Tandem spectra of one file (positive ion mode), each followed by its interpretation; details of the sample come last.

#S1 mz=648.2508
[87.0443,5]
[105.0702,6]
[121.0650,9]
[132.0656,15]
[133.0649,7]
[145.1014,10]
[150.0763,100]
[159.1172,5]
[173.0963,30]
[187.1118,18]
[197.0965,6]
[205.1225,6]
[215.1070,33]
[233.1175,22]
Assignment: The ion is best explained as C28H42NO16+. tR 2.9 min.
Assigned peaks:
233.1175: C14H17O3+
215.1070: C14H15O2+
205.1225: C13H17O2+
197.0965: C14H13O+
187.1118: C13H15O+
173.0963: C12H13O+
159.1172: C12H15+
150.0763: C5H12NO4+
145.1014: C11H13+
133.0649: C9H9O+
121.0650: C8H9O+
105.0702: C8H9+
87.0443: C4H7O2+

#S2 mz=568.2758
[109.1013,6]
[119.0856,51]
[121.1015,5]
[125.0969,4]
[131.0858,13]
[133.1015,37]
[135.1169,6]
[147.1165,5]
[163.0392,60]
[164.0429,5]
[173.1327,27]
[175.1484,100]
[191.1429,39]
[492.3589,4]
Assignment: Likely formula C28H38O11 ([M+NH4]+, ion C28H42NO11+). (p = 0.97). tR 2.9 min.
Chance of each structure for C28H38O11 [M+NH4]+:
CC(C=CC1(O)C(C)CC(=O)CC1(C)C)OC1OC(COC(=O)C=Cc2ccc(O)c(O)c2)C(O)C(O)C1O, p=16%
not listed, p=84%
Assigned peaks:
191.1429: C13H19O+
175.1484: C13H19+
173.1327: C13H17+
163.0392: C9H7O3+
147.1165: C11H15+
135.1169: C10H15+
133.1015: C10H13+
131.0858: C10H11+
125.0969: C8H13O+
121.1015: C9H13+
119.0856: C9H11+
109.1013: C8H13+

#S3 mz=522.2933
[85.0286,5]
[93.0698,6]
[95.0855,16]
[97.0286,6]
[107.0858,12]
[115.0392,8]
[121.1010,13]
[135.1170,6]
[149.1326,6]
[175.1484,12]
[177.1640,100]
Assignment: Likely formula C24H40O11 ([M+NH4]+, ion C24H44NO11+). (p = 0.99). tR 2.9 min.
Assigned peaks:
177.1640: C13H21+
175.1484: C13H19+
149.1326: C11H17+
135.1170: C10H15+
121.1010: C9H13+
115.0392: C5H7O3+
107.0858: C8H11+
97.0286: C5H5O2+
95.0855: C7H11+
93.0698: C7H9+
85.0286: C4H5O2+

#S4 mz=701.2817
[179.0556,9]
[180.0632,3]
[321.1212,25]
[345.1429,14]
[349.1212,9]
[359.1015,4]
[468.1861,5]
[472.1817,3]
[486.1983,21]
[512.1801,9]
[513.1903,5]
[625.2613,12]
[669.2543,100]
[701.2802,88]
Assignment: Likely formula C35H42N4O10 ([M+Na]+, ion C35H42N4NaO10+). Class: Tetrapyrroles and derivatives. (p = 0.94). tR 3.0 min.
Chance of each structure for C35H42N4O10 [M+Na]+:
Hv-NCC-1, COC(=O)C1C(=O)c2c([nH]c(Cc3[nH]c(C=O)c(C)c3CCO)c2C)C1c1[nH]c(CC2NC(=O)C(C(O)CO)=C2C)c(C)c1CCC(=O)O, p=40%
not listed, p=60%
Assigned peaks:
701.2802: C35H42N4NaO10+ (precursor)
669.2543: C34H38N4NaO9+ (loss of CH4O)
486.1983: C26H29N3NaO5+

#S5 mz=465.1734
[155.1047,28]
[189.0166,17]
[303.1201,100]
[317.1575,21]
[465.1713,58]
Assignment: Likely formula C21H30O10 ([M+Na]+, ion C21H30NaO10+). (p = 0.97). tR 3.0 min.
Assigned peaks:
465.1713: C21H30NaO10+ (precursor)
317.1575: C13H26NaO7+ (loss of C8H4O3)
303.1201: C15H20NaO5+ (loss of C6H10O5)
189.0166: C8H6NaO4+
155.1047: C7H16NaO2+

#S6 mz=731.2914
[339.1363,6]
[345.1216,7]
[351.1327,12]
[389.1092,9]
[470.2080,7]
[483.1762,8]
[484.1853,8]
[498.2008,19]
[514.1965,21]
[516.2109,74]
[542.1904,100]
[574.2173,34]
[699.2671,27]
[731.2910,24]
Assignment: No confident match or formula. tR 3.0 min.

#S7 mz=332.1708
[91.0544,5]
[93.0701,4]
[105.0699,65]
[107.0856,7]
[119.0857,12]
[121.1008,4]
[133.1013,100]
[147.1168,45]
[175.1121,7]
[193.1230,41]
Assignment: Formula only (level 4): ion C15H26NO7+; adduct uncertain. tR 3.0 min.
Assigned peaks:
193.1230: C12H17O2+ (loss of C3H9NO5)
175.1121: C12H15O+ (loss of C3H11NO6)
147.1168: C11H15+ (loss of C4H11NO7)
133.1013: C10H13+ (loss of C5H13NO7)
121.1008: C9H13+
119.0857: C9H11+
107.0856: C8H11+
105.0699: C8H9+
93.0701: C7H9+
91.0544: C7H7+

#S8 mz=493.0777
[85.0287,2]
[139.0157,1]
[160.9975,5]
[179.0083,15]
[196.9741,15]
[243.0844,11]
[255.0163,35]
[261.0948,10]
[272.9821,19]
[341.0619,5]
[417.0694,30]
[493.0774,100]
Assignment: Not annotated. tR 3.0 min.

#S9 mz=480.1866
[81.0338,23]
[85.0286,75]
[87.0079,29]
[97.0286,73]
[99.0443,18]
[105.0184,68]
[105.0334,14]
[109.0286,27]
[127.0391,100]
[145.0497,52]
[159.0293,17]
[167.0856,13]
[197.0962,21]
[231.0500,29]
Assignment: Likely formula C23H26O10 ([M+NH4]+, ion C23H30NO10+). (p = 0.97). tR 3.1 min.
Chance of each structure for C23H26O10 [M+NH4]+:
O=C(O)CC(=O)OCC1OC(OC(c2ccccc2)C(O)c2ccccc2)C(O)C(O)C1O (in silico), p=16%
not listed, p=84%
Assigned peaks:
231.0500: C9H11O7+
197.0962: C14H13O+
167.0856: C13H11+
159.0293: C6H7O5+
145.0497: C6H9O4+
127.0391: C6H7O3+
109.0286: C6H5O2+
105.0334: C7H5O+
105.0184: C3H5O4+
99.0443: C5H7O2+
97.0286: C5H5O2+
87.0079: C3H3O3+
85.0286: C4H5O2+
81.0338: C5H5O+

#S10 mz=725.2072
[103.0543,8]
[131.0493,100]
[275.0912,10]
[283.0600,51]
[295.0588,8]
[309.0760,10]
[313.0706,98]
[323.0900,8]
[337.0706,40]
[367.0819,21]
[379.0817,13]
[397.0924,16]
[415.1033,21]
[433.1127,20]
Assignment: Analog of isovitexin 2''-O-rhamnoside (CC1OC(OC2C(c3c(O)cc4oc(-c5ccc(O)cc5)cc(=O)c4c3O)OC(CO)C(O)C2O)C(O)C(O)C1O); mass difference +146.0368, +C9H6O2. So [M+H]+ of C36H36O16. The formula is firmer than the structure. tR 3.1 min.
Assigned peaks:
433.1127: C21H21O10+
415.1033: C21H19O9+
397.0924: C21H17O8+
379.0817: C21H15O7+
367.0819: C20H15O7+
337.0706: C19H13O6+
323.0900: C19H15O5+
313.0706: C17H13O6+
309.0760: C18H13O5+
295.0588: C17H11O5+
283.0600: C16H11O5+
275.0912: C15H15O5+

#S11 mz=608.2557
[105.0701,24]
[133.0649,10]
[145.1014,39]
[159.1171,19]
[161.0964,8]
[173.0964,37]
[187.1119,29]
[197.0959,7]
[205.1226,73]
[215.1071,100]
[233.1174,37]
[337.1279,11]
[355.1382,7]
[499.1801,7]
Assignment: Best ion formula, uncertain: C26H42NO15+. (p = 0.68). tR 3.1 min.
Assigned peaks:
499.1801: C23H31O12+ (loss of C3H11NO3)
355.1382: C17H23O8+
337.1279: C17H21O7+
233.1174: C14H17O3+
215.1071: C14H15O2+
205.1226: C13H17O2+
197.0959: C14H13O+
187.1119: C13H15O+
173.0964: C12H13O+
161.0964: C11H13O+
159.1171: C12H15+
145.1014: C11H13+
133.0649: C9H9O+
105.0701: C8H9+

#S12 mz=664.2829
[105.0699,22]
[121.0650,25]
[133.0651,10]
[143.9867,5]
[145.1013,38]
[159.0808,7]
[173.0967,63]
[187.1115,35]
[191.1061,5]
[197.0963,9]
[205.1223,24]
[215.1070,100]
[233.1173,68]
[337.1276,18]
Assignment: Likely formula C29H42O16 ([M+NH4]+, ion C29H46NO16+). (p = 0.94). tR 3.1 min.
Assigned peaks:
337.1276: C17H21O7+
233.1173: C14H17O3+
215.1070: C14H15O2+
205.1223: C13H17O2+
197.0963: C14H13O+
191.1061: C12H15O2+
187.1115: C13H15O+
173.0967: C12H13O+
159.0808: C11H11O+
145.1013: C11H13+
133.0651: C9H9O+
121.0650: C8H9O+
105.0699: C8H9+

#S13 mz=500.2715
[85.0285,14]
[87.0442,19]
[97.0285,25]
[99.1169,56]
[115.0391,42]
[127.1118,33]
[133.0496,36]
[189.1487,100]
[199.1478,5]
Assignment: Likely formula C21H38O12 ([M+NH4]+, ion C21H42NO12+). Class: Fatty Acyls. (p = 0.93). tR 3.1 min.
Assigned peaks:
199.1478: C15H19+
189.1487: C10H21O3+
133.0496: C5H9O4+
127.1118: C8H15O+
115.0391: C5H7O3+
99.1169: C7H15+
97.0285: C5H5O2+
87.0442: C4H7O2+
85.0285: C4H5O2+

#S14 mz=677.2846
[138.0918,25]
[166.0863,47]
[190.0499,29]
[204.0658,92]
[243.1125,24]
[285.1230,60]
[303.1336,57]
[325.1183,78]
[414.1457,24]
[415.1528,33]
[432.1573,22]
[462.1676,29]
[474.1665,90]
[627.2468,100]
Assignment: Likely formula C35H40N4O10 ([M+H]+, ion C35H41N4O10+). Class: Tetrapyrroles and derivatives. (p = 0.99). tR 3.1 min.
Assigned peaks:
627.2468: C34H35N4O8+ (loss of CH6O2)
474.1665: C26H24N3O6+
462.1676: C25H24N3O6+
414.1457: C24H20N3O4+
325.1183: C18H17N2O4+
303.1336: C16H19N2O4+
285.1230: C16H17N2O3+
243.1125: C14H15N2O2+
204.0658: C11H10NO3+
190.0499: C10H8NO3+
166.0863: C9H12NO2+
138.0918: C8H12NO+

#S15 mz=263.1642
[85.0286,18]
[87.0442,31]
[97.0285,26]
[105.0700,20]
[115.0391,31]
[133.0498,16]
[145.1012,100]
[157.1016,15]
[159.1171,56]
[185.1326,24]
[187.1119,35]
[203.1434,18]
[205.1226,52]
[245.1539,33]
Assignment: Composition C16H23O3+; not identified further. (p = 0.99). tR 3.1 min.
Assigned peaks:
245.1539: C16H21O2+ (loss of H2O)
205.1226: C13H17O2+ (loss of C3H6O)
203.1434: C14H19O+ (loss of C2H4O2)
187.1119: C13H15O+ (loss of C3H8O2)
185.1326: C14H17+ (loss of C2H6O3)
159.1171: C12H15+ (loss of C4H8O3)
157.1016: C12H13+ (loss of C4H10O3)
145.1012: C11H13+ (loss of C5H10O3)
115.0391: C5H7O3+ (loss of C11H16)
105.0700: C8H9+ (loss of C8H14O3)
97.0285: C5H5O2+ (loss of C11H18O)
87.0442: C4H7O2+ (loss of C12H16O)
85.0286: C4H5O2+ (loss of C12H18O)

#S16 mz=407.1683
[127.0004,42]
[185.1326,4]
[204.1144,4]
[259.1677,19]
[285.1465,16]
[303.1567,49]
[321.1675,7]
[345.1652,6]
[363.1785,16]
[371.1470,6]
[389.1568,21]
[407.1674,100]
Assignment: Likely formula C19H28O8 ([M+Na]+, ion C19H28NaO8+). (p = 0.99). tR 3.1 min.
Assigned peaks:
407.1674: C19H28NaO8+ (precursor)
389.1568: C19H26NaO7+ (loss of H2O)
363.1785: C18H28NaO6+ (loss of CO2)
321.1675: C16H26NaO5+ (loss of C3H2O3)
303.1567: C16H24NaO4+ (loss of C3H4O4)
285.1465: C16H22NaO3+ (loss of C3H6O5)
259.1677: C15H24NaO2+ (loss of C4H4O6)
185.1326: C14H17+
127.0004: C3H4NaO4+

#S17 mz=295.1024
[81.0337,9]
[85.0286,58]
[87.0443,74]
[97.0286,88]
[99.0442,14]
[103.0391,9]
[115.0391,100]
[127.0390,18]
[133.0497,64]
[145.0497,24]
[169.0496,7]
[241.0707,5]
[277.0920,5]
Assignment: Composition C11H19O9+; not identified further. (p = 1.00). tR 3.1 min.
Assigned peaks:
277.0920: C11H17O8+ (loss of H2O)
241.0707: C11H13O6+ (loss of 3 H2O)
169.0496: C8H9O4+ (loss of C3H10O5)
145.0497: C6H9O4+ (loss of C5H10O5)
133.0497: C5H9O4+ (loss of C6H10O5)
127.0390: C6H7O3+ (loss of C5H12O6)
115.0391: C5H7O3+ (loss of C6H12O6)
103.0391: C4H7O3+ (loss of C7H12O6)
99.0442: C5H7O2+ (loss of C6H12O7)
97.0286: C5H5O2+ (loss of C6H14O7)
87.0443: C4H7O2+
85.0286: C4H5O2+
81.0337: C5H5O+

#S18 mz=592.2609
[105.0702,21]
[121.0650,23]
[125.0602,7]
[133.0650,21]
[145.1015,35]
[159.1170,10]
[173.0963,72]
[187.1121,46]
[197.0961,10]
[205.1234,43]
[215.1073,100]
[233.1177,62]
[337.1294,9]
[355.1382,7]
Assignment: Composition C26H42NO14+; not identified further. (p = 0.95). tR 3.2 min.
Assigned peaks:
355.1382: C17H23O8+
337.1294: C17H21O7+
233.1177: C14H17O3+
215.1073: C14H15O2+
205.1234: C13H17O2+
197.0961: C14H13O+
187.1121: C13H15O+
173.0963: C12H13O+
159.1170: C12H15+
145.1015: C11H13+
133.0650: C9H9O+
125.0602: C7H9O2+
121.0650: C8H9O+
105.0702: C8H9+

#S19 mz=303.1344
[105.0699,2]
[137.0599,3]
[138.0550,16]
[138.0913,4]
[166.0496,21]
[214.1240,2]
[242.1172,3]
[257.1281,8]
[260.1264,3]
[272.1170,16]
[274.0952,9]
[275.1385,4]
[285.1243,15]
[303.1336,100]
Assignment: Likely formula C16H18N2O4 ([M+H]+, ion C16H19N2O4+). (p = 0.85). tR 3.2 min.
Assigned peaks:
303.1336: C16H19N2O4+ (precursor)
285.1243: C16H17N2O3+ (loss of H2O)
275.1385: C15H19N2O3+ (loss of CO)
274.0952: C14H14N2O4+•
272.1170: C15H16N2O3+•
257.1281: C15H17N2O2+ (loss of CH2O2)
242.1172: C15H16NO2+ (loss of CH3NO2)
214.1240: C14H16NO+ (loss of C2H3NO3)
166.0496: C8H8NO3+ (loss of C8H11NO)
138.0913: C8H12NO+ (loss of C8H7NO3)
138.0550: C7H8NO2+ (loss of C9H11NO2)
137.0599: C8H9O2+ (loss of C8H10N2O2)
105.0699: C8H9+ (loss of C8H10N2O4)

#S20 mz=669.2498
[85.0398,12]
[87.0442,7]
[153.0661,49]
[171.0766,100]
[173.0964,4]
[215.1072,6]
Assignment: Ion C25H41N4O17+; neutral C25H40N4O17, RDBE 8; structure open. tR 3.3 min.
Assigned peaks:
215.1072: C14H15O2+
173.0964: C12H13O+
171.0766: C7H11N2O3+
153.0661: C7H9N2O2+
87.0442: C4H7O2+
85.0398: C3H5N2O+

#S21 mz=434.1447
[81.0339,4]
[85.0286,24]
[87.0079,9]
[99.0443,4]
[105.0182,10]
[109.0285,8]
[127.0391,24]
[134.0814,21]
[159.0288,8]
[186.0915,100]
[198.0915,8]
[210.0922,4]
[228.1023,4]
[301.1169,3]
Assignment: Composition C21H24NO9+; not identified further. (p = 0.94). tR 3.3 min.
Assigned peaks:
210.0922: C14H12NO+
198.0915: C13H12NO+
186.0915: C12H12NO+
159.0288: C6H7O5+
134.0814: C5H12NO3+
127.0391: C6H7O3+
109.0285: C6H5O2+
105.0182: C3H5O4+
87.0079: C3H3O3+
85.0286: C4H5O2+
81.0339: C5H5O+

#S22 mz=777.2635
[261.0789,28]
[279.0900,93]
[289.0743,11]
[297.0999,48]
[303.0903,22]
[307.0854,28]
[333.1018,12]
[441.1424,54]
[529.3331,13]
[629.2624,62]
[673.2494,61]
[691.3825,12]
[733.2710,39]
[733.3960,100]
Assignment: Unknown. tR 3.4 min.

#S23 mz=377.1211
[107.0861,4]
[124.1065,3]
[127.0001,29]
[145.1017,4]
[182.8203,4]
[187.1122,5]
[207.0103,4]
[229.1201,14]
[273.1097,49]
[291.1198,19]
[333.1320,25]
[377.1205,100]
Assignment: Likely formula C17H22O8 ([M+Na]+, ion C17H22NaO8+). Class: Carboxylic acids and derivatives. (p = 0.97). tR 3.4 min.
Assigned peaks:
377.1205: C17H22NaO8+ (precursor)
333.1320: C16H22NaO6+ (loss of CO2)
291.1198: C14H20NaO5+ (loss of C3H2O3)
273.1097: C14H18NaO4+ (loss of C3H4O4)
229.1201: C13H18NaO2+ (loss of C4H4O6)
207.0103: C4H8NaO8+ (loss of C13H14)
187.1122: C13H15O+ (loss of C4H7NaO7)
145.1017: C11H13+
127.0001: C3H4NaO4+
107.0861: C8H11+

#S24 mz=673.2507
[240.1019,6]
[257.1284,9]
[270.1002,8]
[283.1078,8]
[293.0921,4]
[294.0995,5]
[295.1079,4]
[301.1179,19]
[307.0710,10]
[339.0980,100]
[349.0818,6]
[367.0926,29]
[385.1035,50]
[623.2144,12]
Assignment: Likely formula C35H36N4O10 ([M+H]+, ion C35H37N4O10+). Class: Tetrapyrroles and derivatives. (p = 0.96). tR 3.4 min.
Assigned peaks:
623.2144: C34H31N4O8+ (loss of CH6O2)
385.1035: C19H17N2O7+
367.0926: C19H15N2O6+
349.0818: C19H13N2O5+
339.0980: C18H15N2O5+
307.0710: C17H11N2O4+
301.1179: C16H17N2O4+
295.1079: C17H15N2O3+
283.1078: C16H15N2O3+
257.1284: C15H17N2O2+
240.1019: C15H14NO2+

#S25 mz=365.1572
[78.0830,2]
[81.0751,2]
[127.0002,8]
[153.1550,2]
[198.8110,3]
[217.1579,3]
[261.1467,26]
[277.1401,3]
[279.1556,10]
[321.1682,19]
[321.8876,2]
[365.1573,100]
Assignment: Likely formula C17H26O7 ([M+Na]+, ion C17H26NaO7+). (p = 0.98). tR 3.4 min.
Assigned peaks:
365.1573: C17H26NaO7+ (precursor)
321.1682: C16H26NaO5+ (loss of CO2)
279.1556: C14H24NaO4+ (loss of C3H2O3)
277.1401: C14H22NaO4+ (loss of C3H4O3)
261.1467: C14H22NaO3+ (loss of C3H4O4)
217.1579: C15H21O+ (loss of C2H5NaO6)
127.0002: C3H4NaO4+

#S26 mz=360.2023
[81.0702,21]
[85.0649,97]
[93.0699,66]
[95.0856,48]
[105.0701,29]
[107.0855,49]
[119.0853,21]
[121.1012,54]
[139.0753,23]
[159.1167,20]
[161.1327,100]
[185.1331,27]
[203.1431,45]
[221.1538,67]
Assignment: Likely formula C17H26O7 ([M+NH4]+, ion C17H30NO7+). Another ion of the same compound would help confirm this. (p = 0.92). tR 3.4 min.
Assigned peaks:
221.1538: C14H21O2+ (loss of C3H9NO5)
203.1431: C14H19O+ (loss of C3H11NO6)
185.1331: C14H17+ (loss of C3H13NO7)
161.1327: C12H17+ (loss of C5H13NO7)
159.1167: C12H15+
139.0753: C8H11O2+
121.1012: C9H13+
119.0853: C9H11+
107.0855: C8H11+
105.0701: C8H9+
95.0856: C7H11+
93.0699: C7H9+
85.0649: C5H9O+
81.0702: C6H9+

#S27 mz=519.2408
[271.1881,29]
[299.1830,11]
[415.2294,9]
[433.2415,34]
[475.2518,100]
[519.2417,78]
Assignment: Likely formula C22H40O12 ([M+Na]+, ion C22H40NaO12+). (p = 0.97). tR 3.5 min.
Assigned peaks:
519.2417: C22H40NaO12+ (precursor)
475.2518: C21H40NaO10+ (loss of CO2)
433.2415: C19H38NaO9+ (loss of C3H2O3)
415.2294: C19H36NaO8+ (loss of C3H4O4)
299.1830: C14H28NaO5+
271.1881: C13H28NaO4+

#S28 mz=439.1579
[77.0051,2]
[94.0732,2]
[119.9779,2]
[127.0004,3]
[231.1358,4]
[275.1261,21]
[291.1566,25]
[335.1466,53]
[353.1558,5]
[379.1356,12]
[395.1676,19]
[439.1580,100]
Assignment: Likely formula C19H28O10 ([M+Na]+, ion C19H28NaO10+). Class: Carboxylic acids and derivatives. (p = 0.99). tR 3.5 min.
Assigned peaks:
439.1580: C19H28NaO10+ (precursor)
395.1676: C18H28NaO8+ (loss of CO2)
379.1356: C17H24NaO8+ (loss of C2H4O2)
353.1558: C16H26NaO7+ (loss of C3H2O3)
335.1466: C16H24NaO6+ (loss of C3H4O4)
291.1566: C15H24NaO4+ (loss of C4H4O6)
275.1261: C14H20NaO4+ (loss of C5H8O6)
231.1358: C13H20NaO2+
127.0004: C3H4NaO4+

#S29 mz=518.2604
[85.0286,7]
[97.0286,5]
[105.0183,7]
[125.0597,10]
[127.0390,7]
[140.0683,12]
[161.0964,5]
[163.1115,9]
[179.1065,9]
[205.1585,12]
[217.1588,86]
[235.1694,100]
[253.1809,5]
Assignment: Likely formula C24H36O11 ([M+NH4]+, ion C24H40NO11+). (p = 0.98). tR 3.6 min.
Assigned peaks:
253.1809: C15H25O3+
235.1694: C15H23O2+
217.1588: C15H21O+
205.1585: C14H21O+
179.1065: C11H15O2+
163.1115: C11H15O+
161.0964: C11H13O+
127.0390: C6H7O3+
125.0597: C7H9O2+
105.0183: C3H5O4+
97.0286: C5H5O2+
85.0286: C4H5O2+

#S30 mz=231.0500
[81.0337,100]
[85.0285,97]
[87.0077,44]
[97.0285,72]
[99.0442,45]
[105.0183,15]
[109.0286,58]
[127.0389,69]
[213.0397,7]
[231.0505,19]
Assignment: Composition C9H11O7+; not identified further. (p = 0.99). tR 3.6 min.
Assigned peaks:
231.0505: C9H11O7+ (precursor)
213.0397: C9H9O6+ (loss of H2O)
127.0389: C6H7O3+ (loss of C3H4O4)
109.0286: C6H5O2+ (loss of C3H6O5)
105.0183: C3H5O4+ (loss of C6H6O3)
99.0442: C5H7O2+ (loss of C4H4O5)
97.0285: C5H5O2+ (loss of C4H6O5)
87.0077: C3H3O3+ (loss of C6H8O4)
85.0285: C4H5O2+ (loss of C5H6O5)
81.0337: C5H5O+ (loss of C4H6O6)

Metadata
Sample origin: Cucumis melo
Mass spectrometer: Q Exactive
This injection: material: leaf 4; treatment: Bacillus FZB42
Data set: bacterized plants
